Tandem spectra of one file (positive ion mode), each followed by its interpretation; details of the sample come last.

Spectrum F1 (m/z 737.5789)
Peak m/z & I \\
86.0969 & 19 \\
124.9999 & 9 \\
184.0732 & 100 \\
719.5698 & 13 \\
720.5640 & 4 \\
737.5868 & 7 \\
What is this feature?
Lipid PC 31:0 (C39H78NO8P, [M+NH4]+); chains and positions are not fixed. Estimated probability 0.93. tR 6.0 min.
Peak formulas, by exact mass: 86.0969 C5H12N+; 124.9999 C2H6O4P+; 719.5698 C39H80N2O7P+ (loss of H2O); 737.5868 precursor

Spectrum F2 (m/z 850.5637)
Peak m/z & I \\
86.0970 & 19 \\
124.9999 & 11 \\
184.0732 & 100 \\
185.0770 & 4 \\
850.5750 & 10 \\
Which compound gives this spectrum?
No confident match or formula. tR 6.3 min.

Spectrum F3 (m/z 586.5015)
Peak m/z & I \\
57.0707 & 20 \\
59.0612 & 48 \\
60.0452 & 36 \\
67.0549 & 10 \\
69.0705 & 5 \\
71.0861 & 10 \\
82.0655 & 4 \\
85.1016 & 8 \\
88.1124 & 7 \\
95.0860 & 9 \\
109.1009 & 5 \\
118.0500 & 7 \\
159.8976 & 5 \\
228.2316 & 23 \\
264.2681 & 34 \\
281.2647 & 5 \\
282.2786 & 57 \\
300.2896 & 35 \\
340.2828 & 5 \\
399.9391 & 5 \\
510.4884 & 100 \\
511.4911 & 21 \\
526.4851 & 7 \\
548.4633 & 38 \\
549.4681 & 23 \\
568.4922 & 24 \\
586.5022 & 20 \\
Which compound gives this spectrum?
C34H68NO6+; most likely C34H67NO6 as [M+H]+. No structure assigned. Estimated probability 0.97. tR 7.1 min.
Peak formulas, by exact mass: 57.0707 C4H9+; 60.0452 C2H6NO+; 67.0549 C5H7+; 69.0705 C5H9+; 71.0861 C5H11+; 82.0655 C5H8N+; 85.1016 C6H13+; 88.1124 C5H14N+; 95.0860 C7H11+; 109.1009 C8H13+; 118.0500 C4H8NO3+; 228.2316 C14H30NO+; 264.2681 C18H34N+; 282.2786 C18H36NO+; 300.2896 C18H38NO2+; 510.4884 C32H64NO3+ (loss of C2H4O3); 526.4851 C32H64NO4+ (loss of C2H4O2); 568.4922 C34H66NO5+ (loss of H2O); 586.5022 precursor

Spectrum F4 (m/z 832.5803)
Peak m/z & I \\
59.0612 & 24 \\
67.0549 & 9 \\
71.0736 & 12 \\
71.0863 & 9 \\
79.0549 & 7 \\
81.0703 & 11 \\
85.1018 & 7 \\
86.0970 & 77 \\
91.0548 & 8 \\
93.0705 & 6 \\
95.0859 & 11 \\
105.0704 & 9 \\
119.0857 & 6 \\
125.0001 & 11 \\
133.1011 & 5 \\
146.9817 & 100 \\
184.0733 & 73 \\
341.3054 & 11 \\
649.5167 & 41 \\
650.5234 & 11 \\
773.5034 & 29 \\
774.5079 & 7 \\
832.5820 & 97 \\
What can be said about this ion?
Tentative composition C46H84NNaO8P+. Likely class: Glycerophospholipids. Estimated probability 0.57. tR 8.9 min.
Peak formulas, by exact mass: 67.0549 C5H7+; 71.0863 C5H11+; 79.0549 C6H7+; 81.0703 C6H9+; 85.1018 C6H13+; 86.0970 C5H12N+; 91.0548 C7H7+; 93.0705 C7H9+; 95.0859 C7H11+; 105.0704 C8H9+; 119.0857 C9H11+; 133.1011 C10H13+; 146.9817 C2H5NaO4P+; 341.3054 C21H41O3+; 650.5234 C37H74NNaO4P+; 832.5820 precursor

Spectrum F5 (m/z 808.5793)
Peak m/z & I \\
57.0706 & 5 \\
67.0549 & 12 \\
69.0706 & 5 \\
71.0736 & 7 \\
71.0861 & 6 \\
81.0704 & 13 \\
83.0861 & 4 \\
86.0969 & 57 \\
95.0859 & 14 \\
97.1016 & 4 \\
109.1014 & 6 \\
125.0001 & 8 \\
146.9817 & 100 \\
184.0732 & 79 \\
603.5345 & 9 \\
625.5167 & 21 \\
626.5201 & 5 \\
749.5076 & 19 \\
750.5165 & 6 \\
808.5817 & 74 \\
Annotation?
Tentative composition C44H84NNaO8P+. Estimated probability 0.52. tR 9.2 min.
Peak formulas, by exact mass: 57.0706 C4H9+; 67.0549 C5H7+; 69.0706 C5H9+; 71.0861 C5H11+; 81.0704 C6H9+; 83.0861 C6H11+; 86.0969 C5H12N+; 95.0859 C7H11+; 97.1016 C7H13+; 109.1014 C8H13+; 146.9817 C2H5NaO4P+; 749.5076 C41H75NaO8P+ (loss of C3H9N); 808.5817 precursor

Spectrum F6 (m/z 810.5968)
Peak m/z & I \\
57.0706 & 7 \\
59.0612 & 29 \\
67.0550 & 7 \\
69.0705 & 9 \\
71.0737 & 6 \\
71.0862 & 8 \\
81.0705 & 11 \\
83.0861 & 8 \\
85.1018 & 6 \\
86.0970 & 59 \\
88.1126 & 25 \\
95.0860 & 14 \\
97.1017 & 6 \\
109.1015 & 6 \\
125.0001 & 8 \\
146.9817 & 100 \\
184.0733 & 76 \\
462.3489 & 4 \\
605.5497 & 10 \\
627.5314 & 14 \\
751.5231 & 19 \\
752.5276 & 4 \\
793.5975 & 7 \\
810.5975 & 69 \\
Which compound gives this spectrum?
Formula only (level 4): ion C44H86NNaO8P+; adduct uncertain. tR 10.4 min.
Peak formulas, by exact mass: 57.0706 C4H9+; 67.0550 C5H7+; 69.0705 C5H9+; 71.0862 C5H11+; 81.0705 C6H9+; 83.0861 C6H11+; 85.1018 C6H13+; 86.0970 C5H12N+; 88.1126 C5H14N+; 95.0860 C7H11+; 97.1017 C7H13+; 109.1015 C8H13+; 146.9817 C2H5NaO4P+; 751.5231 C41H77NaO8P+ (loss of C3H9N); 810.5975 precursor

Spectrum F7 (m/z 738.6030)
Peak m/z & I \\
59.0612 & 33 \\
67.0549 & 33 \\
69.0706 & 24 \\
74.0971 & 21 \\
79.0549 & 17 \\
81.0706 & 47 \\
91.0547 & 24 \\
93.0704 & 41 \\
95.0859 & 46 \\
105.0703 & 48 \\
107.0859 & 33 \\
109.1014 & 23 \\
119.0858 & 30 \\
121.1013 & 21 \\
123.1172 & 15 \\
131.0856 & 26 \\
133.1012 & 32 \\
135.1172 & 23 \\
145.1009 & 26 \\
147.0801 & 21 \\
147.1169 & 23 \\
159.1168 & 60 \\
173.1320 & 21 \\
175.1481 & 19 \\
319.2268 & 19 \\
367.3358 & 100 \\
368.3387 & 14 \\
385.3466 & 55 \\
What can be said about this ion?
Composition C47H80NO5+; not identified further. Estimated probability 0.97. tR 10.4 min.
Peak formulas, by exact mass: 67.0549 C5H7+; 69.0706 C5H9+; 79.0549 C6H7+; 81.0706 C6H9+; 91.0547 C7H7+; 93.0704 C7H9+; 95.0859 C7H11+; 105.0703 C8H9+; 107.0859 C8H11+; 109.1014 C8H13+; 119.0858 C9H11+; 121.1013 C9H13+; 123.1172 C9H15+; 131.0856 C10H11+; 133.1012 C10H13+; 135.1172 C10H15+; 145.1009 C11H13+; 147.0801 C10H11O+; 147.1169 C11H15+; 159.1168 C12H15+; 173.1320 C13H17+; 175.1481 C13H19+; 319.2268 C20H31O3+; 367.3358 C27H43+; 385.3466 C27H45O+

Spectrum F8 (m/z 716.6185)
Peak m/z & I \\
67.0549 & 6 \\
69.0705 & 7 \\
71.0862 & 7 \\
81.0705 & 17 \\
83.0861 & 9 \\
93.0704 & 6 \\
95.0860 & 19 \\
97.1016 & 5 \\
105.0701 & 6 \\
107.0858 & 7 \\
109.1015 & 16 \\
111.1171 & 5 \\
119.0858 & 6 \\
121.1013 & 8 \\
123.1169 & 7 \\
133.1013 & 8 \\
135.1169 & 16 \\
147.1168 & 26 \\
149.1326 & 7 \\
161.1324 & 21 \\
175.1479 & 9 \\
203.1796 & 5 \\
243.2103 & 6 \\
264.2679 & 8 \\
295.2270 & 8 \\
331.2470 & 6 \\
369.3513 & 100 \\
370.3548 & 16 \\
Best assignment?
Composition C45H82NO5+; not identified further. This ion alone may not settle the call. Estimated probability 0.93. tR 10.8 min.
Peak formulas, by exact mass: 67.0549 C5H7+; 69.0705 C5H9+; 71.0862 C5H11+; 81.0705 C6H9+; 83.0861 C6H11+; 93.0704 C7H9+; 95.0860 C7H11+; 97.1016 C7H13+; 105.0701 C8H9+; 107.0858 C8H11+; 109.1015 C8H13+; 111.1171 C8H15+; 119.0858 C9H11+; 121.1013 C9H13+; 123.1169 C9H15+; 133.1013 C10H13+; 135.1169 C10H15+; 147.1168 C11H15+; 149.1326 C11H17+; 161.1324 C12H17+; 175.1479 C13H19+; 203.1796 C15H23+; 243.2103 C18H27+; 264.2679 C18H34N+; 295.2270 C18H31O3+; 331.2470 C18H35O5+; 369.3513 C27H45+

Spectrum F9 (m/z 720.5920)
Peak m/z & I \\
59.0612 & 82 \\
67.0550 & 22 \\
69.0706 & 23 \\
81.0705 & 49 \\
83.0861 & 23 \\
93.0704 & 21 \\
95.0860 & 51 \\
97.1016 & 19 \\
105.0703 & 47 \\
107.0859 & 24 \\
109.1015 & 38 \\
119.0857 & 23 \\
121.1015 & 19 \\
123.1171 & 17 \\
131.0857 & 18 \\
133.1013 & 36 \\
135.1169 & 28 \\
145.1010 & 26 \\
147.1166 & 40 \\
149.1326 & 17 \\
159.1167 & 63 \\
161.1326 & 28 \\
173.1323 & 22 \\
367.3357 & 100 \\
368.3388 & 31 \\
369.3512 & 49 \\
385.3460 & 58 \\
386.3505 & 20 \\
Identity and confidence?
C47H78NO4+; most likely C47H74O4 as [M+NH4]+. No structure assigned. Estimated probability 0.97. tR 11.0 min.
Chance of each structure for C47H74O4 [M+NH4]+: CCCCCC(O)C=CC1C(=O)C=CC1CC=CCCCC(=O)OC1CCC2(C)C(=CCC3C2CCC2(C)C(C(C)CCCC(C)C)CCC32)C1 (47%); not listed (53%)
Peak formulas, by exact mass: 67.0550 C5H7+; 69.0706 C5H9+; 81.0705 C6H9+; 83.0861 C6H11+; 93.0704 C7H9+; 95.0860 C7H11+; 97.1016 C7H13+; 105.0703 C8H9+; 107.0859 C8H11+; 109.1015 C8H13+; 119.0857 C9H11+; 121.1015 C9H13+; 123.1171 C9H15+; 131.0857 C10H11+; 133.1013 C10H13+; 135.1169 C10H15+; 145.1010 C11H13+; 147.1166 C11H15+; 149.1326 C11H17+; 159.1167 C12H15+; 161.1326 C12H17+; 173.1323 C13H17+; 367.3357 C27H43+; 369.3512 C27H45+; 385.3460 C27H45O+

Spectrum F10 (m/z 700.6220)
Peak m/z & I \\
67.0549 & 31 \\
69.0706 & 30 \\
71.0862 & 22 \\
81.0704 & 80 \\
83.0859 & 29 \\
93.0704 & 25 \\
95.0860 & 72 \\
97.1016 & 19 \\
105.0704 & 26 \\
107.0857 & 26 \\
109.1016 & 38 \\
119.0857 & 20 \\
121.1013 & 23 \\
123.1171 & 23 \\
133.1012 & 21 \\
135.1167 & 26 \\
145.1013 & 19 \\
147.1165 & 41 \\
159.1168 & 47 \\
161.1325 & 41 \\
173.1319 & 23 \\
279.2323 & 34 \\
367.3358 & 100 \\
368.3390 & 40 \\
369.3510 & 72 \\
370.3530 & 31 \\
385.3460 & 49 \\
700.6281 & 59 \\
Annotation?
C45H82NO4+; most likely C45H78O4 as [M+NH4]+. No structure assigned. Estimated probability 0.96. tR 11.2 min.
Chance of each structure for C45H78O4 [M+NH4]+: CCCCCCCCC1OC1CCCCCCCC(=O)OC1CCC2(C)C3CCC4(C)C(C(C)CCCC(C)C)CCC4C3CC3OC32C1 (25%); CCCCCCC(O)CC=CCCCCCCCC(=O)OC1CC(O)CC2=CCC3C4CCC(C(C)CCCC(C)C)C4(C)CCC3C21C (5%); CCCCCCCCCCCCCC1COC(C(=O)OC2CCC3(C)C(=CCC4C3CCC3(C)C(C(C)CCCC(C)C)CCC43)C2)CO1 (4%); not listed (66%)
Peak formulas, by exact mass: 67.0549 C5H7+; 69.0706 C5H9+; 71.0862 C5H11+; 81.0704 C6H9+; 83.0859 C6H11+; 93.0704 C7H9+; 95.0860 C7H11+; 97.1016 C7H13+; 105.0704 C8H9+; 107.0857 C8H11+; 109.1016 C8H13+; 119.0857 C9H11+; 121.1013 C9H13+; 123.1171 C9H15+; 133.1012 C10H13+; 135.1167 C10H15+; 145.1013 C11H13+; 147.1165 C11H15+; 159.1168 C12H15+; 161.1325 C12H17+; 173.1319 C13H17+; 279.2323 C18H31O2+; 367.3358 C27H43+; 369.3510 C27H45+; 385.3460 C27H45O+; 700.6281 precursor

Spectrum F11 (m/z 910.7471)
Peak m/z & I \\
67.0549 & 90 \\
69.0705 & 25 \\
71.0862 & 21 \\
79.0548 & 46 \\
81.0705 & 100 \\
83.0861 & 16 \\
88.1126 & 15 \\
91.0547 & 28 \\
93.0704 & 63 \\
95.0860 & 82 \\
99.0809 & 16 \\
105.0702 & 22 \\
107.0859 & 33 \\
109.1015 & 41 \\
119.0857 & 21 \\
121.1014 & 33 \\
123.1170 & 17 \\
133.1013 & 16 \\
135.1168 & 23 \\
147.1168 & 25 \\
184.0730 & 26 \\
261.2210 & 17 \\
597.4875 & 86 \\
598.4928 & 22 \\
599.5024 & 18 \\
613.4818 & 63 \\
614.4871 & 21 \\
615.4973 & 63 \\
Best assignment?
Composition C57H100NO7+; not identified further. Likely class: Glycerolipids. Estimated probability 0.96. tR 11.6 min.
Peak formulas, by exact mass: 67.0549 C5H7+; 69.0705 C5H9+; 71.0862 C5H11+; 79.0548 C6H7+; 81.0705 C6H9+; 83.0861 C6H11+; 91.0547 C7H7+; 93.0704 C7H9+; 95.0860 C7H11+; 99.0809 C6H11O+; 105.0702 C8H9+; 107.0859 C8H11+; 109.1015 C8H13+; 119.0857 C9H11+; 121.1014 C9H13+; 123.1170 C9H15+; 133.1013 C10H13+; 135.1168 C10H15+; 147.1168 C11H15+; 261.2210 C18H29O+; 597.4875 C39H65O4+; 599.5024 C39H67O4+; 613.4818 C39H65O5+; 615.4973 C39H67O5+

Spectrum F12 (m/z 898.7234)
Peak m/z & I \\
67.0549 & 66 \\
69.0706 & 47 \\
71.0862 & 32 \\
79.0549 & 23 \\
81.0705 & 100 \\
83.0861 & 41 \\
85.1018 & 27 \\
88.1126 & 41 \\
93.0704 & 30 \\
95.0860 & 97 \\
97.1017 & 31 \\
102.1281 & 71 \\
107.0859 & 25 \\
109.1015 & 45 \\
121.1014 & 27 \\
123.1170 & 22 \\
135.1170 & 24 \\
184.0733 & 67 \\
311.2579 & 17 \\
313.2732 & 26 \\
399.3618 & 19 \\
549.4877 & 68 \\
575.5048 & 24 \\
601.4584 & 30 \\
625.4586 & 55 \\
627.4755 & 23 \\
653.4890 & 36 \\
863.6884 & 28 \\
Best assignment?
PC 44:2, C52H100NO8P, [M+H]+; phosphatidylcholine by its class-specific fragments. Sum composition; the individual chains are not resolved. tR 11.8 min.
Peak formulas, by exact mass: 67.0549 C5H7+; 69.0706 C5H9+; 71.0862 C5H11+; 79.0549 C6H7+; 81.0705 C6H9+; 83.0861 C6H11+; 85.1018 C6H13+; 88.1126 C5H14N+; 93.0704 C7H9+; 95.0860 C7H11+; 97.1017 C7H13+; 102.1281 C6H16N+; 107.0859 C8H11+; 109.1015 C8H13+; 121.1014 C9H13+; 123.1170 C9H15+; 135.1170 C10H15+; 311.2579 C19H35O3+; 313.2732 C19H37O3+; 399.3618 C28H47O+; 549.4877 C35H65O4+; 575.5048 C37H67O4+; 601.4584 C34H66O6P+; 625.4586 C36H66O6P+; 627.4755 C36H68O6P+; 653.4890 C38H70O6P+; 863.6884 C52H96O7P+ (loss of H2O + NH3)

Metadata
Organism or sample type: Homo sapiens
Preparation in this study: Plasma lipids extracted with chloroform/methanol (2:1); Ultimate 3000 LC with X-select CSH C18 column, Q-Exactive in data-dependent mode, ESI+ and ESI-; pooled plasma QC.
Extract: chloroform/methanol (2:1)
Material: plasma
Data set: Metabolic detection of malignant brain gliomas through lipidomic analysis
Keywords: Malignant brain gliomas, Lipidomics
